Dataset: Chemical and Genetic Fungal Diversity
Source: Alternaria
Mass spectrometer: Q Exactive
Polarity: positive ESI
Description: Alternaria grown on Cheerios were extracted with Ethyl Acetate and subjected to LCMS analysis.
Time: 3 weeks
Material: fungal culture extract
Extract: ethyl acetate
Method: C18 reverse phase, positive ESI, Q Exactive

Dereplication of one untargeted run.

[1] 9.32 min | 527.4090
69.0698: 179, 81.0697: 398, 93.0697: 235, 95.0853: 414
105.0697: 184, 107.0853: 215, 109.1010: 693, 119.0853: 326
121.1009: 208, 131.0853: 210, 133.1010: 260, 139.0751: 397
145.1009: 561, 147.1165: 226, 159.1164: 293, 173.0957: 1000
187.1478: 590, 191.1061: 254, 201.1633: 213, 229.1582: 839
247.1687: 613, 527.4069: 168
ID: Ion formula C34H55O4+; adduct and structure open. Confidence 0.96.
Peaks: 527.4069: precursor; 247.1687: C16H23O2+; 229.1582: C16H21O+; 201.1633: C15H21+; 191.1061: C12H15O2+; 187.1478: C14H19+; 173.0957: C12H13O+; 159.1164: C12H15+; 145.1009: C11H13+; 139.0751: C8H11O2+; 131.0853: C10H11+; 119.0853: C9H11+; 109.1010: C8H13+; 107.0853: C8H11+; 105.0697: C8H9+; 95.0853: C7H11+; 93.0697: C7H9+; 81.0697: C6H9+; 69.0698: C5H9+

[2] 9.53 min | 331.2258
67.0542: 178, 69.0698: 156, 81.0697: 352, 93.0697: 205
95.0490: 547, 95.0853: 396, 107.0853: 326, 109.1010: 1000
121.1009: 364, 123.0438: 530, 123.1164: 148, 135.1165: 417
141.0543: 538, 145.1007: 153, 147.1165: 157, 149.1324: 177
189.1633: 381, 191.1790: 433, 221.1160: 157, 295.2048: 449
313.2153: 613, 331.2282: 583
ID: Unknown.

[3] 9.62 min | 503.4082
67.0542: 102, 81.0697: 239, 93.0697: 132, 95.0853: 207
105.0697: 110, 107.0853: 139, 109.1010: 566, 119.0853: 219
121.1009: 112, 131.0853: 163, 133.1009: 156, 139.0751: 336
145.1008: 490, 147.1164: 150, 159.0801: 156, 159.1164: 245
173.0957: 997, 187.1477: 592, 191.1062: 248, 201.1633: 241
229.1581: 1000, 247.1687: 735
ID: Tentative composition C32H55O4+. Confidence 0.90.
Peaks: 247.1687: C16H23O2+; 229.1581: C16H21O+; 201.1633: C15H21+; 191.1062: C12H15O2+; 187.1477: C14H19+; 173.0957: C12H13O+; 159.1164: C12H15+; 159.0801: C11H11O+; 145.1008: C11H13+; 139.0751: C8H11O2+; 131.0853: C10H11+; 119.0853: C9H11+; 109.1010: C8H13+; 107.0853: C8H11+; 105.0697: C8H9+; 95.0853: C7H11+; 93.0697: C7H9+; 81.0697: C6H9+; 67.0542: C5H7+

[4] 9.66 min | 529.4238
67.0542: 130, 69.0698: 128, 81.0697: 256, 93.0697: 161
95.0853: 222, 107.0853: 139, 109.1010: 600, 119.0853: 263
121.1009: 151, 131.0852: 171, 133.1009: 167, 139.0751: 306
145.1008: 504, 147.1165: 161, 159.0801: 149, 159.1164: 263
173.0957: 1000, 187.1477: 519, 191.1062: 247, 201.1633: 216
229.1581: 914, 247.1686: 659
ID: Ion formula C34H57O4+; adduct and structure open. Confidence 0.95.
Peaks: 247.1686: C16H23O2+; 229.1581: C16H21O+; 201.1633: C15H21+; 191.1062: C12H15O2+; 187.1477: C14H19+; 173.0957: C12H13O+; 159.1164: C12H15+; 159.0801: C11H11O+; 145.1008: C11H13+; 139.0751: C8H11O2+; 131.0852: C10H11+; 119.0853: C9H11+; 109.1010: C8H13+; 107.0853: C8H11+; 95.0853: C7H11+; 93.0697: C7H9+; 81.0697: C6H9+; 69.0698: C5H9+; 67.0542: C5H7+

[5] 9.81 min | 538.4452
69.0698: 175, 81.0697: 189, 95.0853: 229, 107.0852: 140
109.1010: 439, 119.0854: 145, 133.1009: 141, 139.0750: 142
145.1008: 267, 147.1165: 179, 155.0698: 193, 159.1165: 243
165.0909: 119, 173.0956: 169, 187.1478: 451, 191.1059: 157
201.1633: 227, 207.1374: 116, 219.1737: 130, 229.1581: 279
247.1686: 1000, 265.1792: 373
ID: Ion C32H60NO5+, likely [M+NH4]+ of C32H56O5; structure open. Confidence 0.99.
Peaks: 265.1792: C16H25O3+; 247.1686: C16H23O2+; 229.1581: C16H21O+; 219.1737: C15H23O+; 207.1374: C13H19O2+; 201.1633: C15H21+; 191.1059: C12H15O2+; 187.1478: C14H19+; 173.0956: C12H13O+; 165.0909: C10H13O2+; 159.1165: C12H15+; 155.0698: C8H11O3+; 145.1008: C11H13+; 139.0750: C8H11O2+; 119.0854: C9H11+; 109.1010: C8H13+; 107.0852: C8H11+; 95.0853: C7H11+; 81.0697: C6H9+; 69.0698: C5H9+

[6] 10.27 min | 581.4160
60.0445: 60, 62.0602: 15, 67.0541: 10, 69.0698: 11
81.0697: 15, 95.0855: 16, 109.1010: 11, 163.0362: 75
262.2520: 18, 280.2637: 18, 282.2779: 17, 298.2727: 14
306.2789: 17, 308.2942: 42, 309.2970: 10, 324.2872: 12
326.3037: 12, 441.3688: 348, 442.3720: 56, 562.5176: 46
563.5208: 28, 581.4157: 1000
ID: Ion formula C35H58NaO5+; adduct and structure open. This ion alone may not settle the call. Confidence 0.97.
Peaks: 581.4157: precursor; 441.3688: C28H50NaO2+; 163.0362: C7H8NaO3+; 95.0855: C7H11+; 81.0697: C6H9+

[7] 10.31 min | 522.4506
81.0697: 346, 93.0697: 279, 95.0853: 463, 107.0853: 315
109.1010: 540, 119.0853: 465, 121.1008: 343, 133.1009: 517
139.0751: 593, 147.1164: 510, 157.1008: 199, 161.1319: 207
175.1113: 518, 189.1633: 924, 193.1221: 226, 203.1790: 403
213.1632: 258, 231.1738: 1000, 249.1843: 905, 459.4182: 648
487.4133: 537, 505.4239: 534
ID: Ion C32H60NO4+, likely [M+NH4]+ of C32H56O4; structure open. Confidence 0.99.
Peaks: 505.4239: C32H57O4+; 487.4133: C32H55O3+; 459.4182: C31H55O2+; 249.1843: C16H25O2+; 231.1738: C16H23O+; 213.1632: C16H21+; 203.1790: C15H23+; 193.1221: C12H17O2+; 189.1633: C14H21+; 175.1113: C12H15O+; 161.1319: C12H17+; 157.1008: C12H13+; 139.0751: C8H11O2+; 119.0853: C9H11+; 109.1010: C8H13+; 107.0853: C8H11+; 95.0853: C7H11+; 93.0697: C7H9+; 81.0697: C6H9+

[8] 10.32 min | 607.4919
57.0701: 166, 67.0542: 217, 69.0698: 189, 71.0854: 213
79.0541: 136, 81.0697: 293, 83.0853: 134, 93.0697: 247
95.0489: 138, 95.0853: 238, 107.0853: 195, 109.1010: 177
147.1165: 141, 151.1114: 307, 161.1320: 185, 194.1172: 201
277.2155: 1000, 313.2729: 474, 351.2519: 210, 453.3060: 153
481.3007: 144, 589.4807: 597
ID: Tentative composition C37H67O6+.
Peaks: 589.4807: C37H65O5+; 351.2519: C21H35O4+; 313.2729: C19H37O3+; 277.2155: C18H29O2+; 161.1320: C12H17+; 151.1114: C10H15O+; 109.1010: C8H13+; 107.0853: C8H11+; 95.0853: C7H11+; 95.0489: C6H7O+; 93.0697: C7H9+; 83.0853: C6H11+; 81.0697: C6H9+; 79.0541: C6H7+; 71.0854: C5H11+; 69.0698: C5H9+; 67.0542: C5H7+; 57.0701: C4H9+

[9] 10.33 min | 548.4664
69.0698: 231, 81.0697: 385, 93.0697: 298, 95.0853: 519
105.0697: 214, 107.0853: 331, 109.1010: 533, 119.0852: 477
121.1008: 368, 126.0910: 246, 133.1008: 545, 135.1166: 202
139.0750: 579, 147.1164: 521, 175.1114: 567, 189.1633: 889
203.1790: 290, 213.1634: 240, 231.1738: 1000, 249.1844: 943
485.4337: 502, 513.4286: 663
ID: Ion formula C34H62NO4+; adduct and structure open. Confidence 0.99.
Peaks: 513.4286: C34H57O3+; 485.4337: C33H57O2+; 249.1844: C16H25O2+; 231.1738: C16H23O+; 213.1634: C16H21+; 203.1790: C15H23+; 189.1633: C14H21+; 175.1114: C12H15O+; 139.0750: C8H11O2+; 135.1166: C10H15+; 119.0852: C9H11+; 109.1010: C8H13+; 107.0853: C8H11+; 105.0697: C8H9+; 95.0853: C7H11+; 93.0697: C7H9+; 81.0697: C6H9+; 69.0698: C5H9+

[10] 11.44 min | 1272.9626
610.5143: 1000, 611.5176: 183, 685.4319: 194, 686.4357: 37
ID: Unknown.

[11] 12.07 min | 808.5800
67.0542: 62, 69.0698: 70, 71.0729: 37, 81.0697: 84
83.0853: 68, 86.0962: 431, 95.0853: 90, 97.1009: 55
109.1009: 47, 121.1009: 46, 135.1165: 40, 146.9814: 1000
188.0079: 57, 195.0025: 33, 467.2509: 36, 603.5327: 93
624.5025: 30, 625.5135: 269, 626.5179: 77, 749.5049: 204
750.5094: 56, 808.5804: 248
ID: Ion formula C44H84NNaO8P+; adduct and structure open. Class: Glycerophospholipids. Confidence 0.99.
Peaks: 808.5804: precursor; 188.0079: C4H8NNaO4P+; 146.9814: C2H5NaO4P+; 135.1165: C10H15+; 109.1009: C8H13+; 97.1009: C7H13+; 95.0853: C7H11+; 86.0962: C5H12N+; 83.0853: C6H11+; 81.0697: C6H9+; 69.0698: C5H9+; 67.0542: C5H7+
